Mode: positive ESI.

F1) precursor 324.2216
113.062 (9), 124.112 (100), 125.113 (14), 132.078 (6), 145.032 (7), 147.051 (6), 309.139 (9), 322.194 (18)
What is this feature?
Likely formula C18H29NO4 ([M+H]+, ion C18H30NO4+). (p = 0.91). Observed at 159 s.
Assigned peaks: 113.062 = C6H9O2+ | 124.112 = C8H14N+
Ranked candidates for C18H29NO4 [M+H]+: CN1C2CCC1CC(OC(=O)C1C(O)C(O)C3CC1C3(C)C)C2 (0.23) | none of these (0.77)

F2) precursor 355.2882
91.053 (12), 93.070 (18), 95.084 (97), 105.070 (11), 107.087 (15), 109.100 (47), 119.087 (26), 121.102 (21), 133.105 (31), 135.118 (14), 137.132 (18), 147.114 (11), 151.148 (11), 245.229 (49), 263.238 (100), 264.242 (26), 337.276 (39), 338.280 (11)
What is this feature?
Likely formula C21H38O4 ([M+H]+, ion C21H39O4+). Likely class: Fatty Acyls. (p = 0.92). Observed at 378 s.
Assigned peaks: 91.053 = C7H7+ | 93.070 = C7H9+ | 105.070 = C8H9+ | 107.087 = C8H11+ | 109.100 = C8H13+ | 119.087 = C9H11+ | 121.102 = C9H13+ | 135.118 = C10H15+ | 137.132 = C10H17+ | 151.148 = C11H19+ | 245.229 = C18H29+ | 263.238 = C18H31O+ (C3H8O3 lost) | 337.276 = C21H37O3+ (H2O lost)

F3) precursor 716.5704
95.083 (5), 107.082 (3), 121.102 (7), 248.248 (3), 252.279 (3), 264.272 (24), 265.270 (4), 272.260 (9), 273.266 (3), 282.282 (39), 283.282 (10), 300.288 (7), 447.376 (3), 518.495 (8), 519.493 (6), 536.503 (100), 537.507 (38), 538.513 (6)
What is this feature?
Likely formula C40H77NO9 ([M+H]+, ion C40H78NO9+). Likely class: Sphingolipids. (p = 0.97). Observed at 500 s.
Assigned peaks: 121.102 = C9H13+ | 264.272 = C18H34N+ | 272.260 = C16H34NO2+ | 282.282 = C18H36NO+ | 300.288 = C18H38NO2+ | 518.495 = C34H64NO2+ | 519.493 = C38H63+ | 536.503 = C34H66NO3+

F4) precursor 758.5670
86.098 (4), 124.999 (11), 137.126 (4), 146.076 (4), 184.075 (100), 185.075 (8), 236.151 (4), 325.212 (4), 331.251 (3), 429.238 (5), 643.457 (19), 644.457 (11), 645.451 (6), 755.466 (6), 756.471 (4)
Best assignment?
Likely formula C42H80NO8P ([M+H]+, ion C42H81NO8P+). Likely class: Glycerophospholipids. (p = 0.97). Observed at 626 s.
Assigned peaks: 86.098 = C5H12N+ | 124.999 = C2H6O4P+ | 429.238 = C22H38O6P+ | 645.451 = C35H66O8P+

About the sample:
Organisms in the study include: Solanum lycopersicum, Capsicum annuum, Solanum umbelliferum
Instrument: micrOTOF-Q II
Sample: extract: ethyl acetate:methanol:water 2:2:1; material: stem
Dataset: 3D Nightshades MTQ
MassIVE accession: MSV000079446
